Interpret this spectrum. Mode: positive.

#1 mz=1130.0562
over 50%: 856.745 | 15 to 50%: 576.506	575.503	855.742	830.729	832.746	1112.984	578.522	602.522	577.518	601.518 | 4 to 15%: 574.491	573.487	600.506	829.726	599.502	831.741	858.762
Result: No annotation. Eluted at 667 s.

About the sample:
Source: Rattus norvegicus
Study design: Plasma from obese breast cancer survivors in a clinical weight loss study (low carbohydrate or low fat diet) was profiled by LC-MS, alongside rat plasma and mammary fat pad tissue from a parallel weight loss model.
Method: QTOF positive mode
Material: mammary gland fat pad
Title: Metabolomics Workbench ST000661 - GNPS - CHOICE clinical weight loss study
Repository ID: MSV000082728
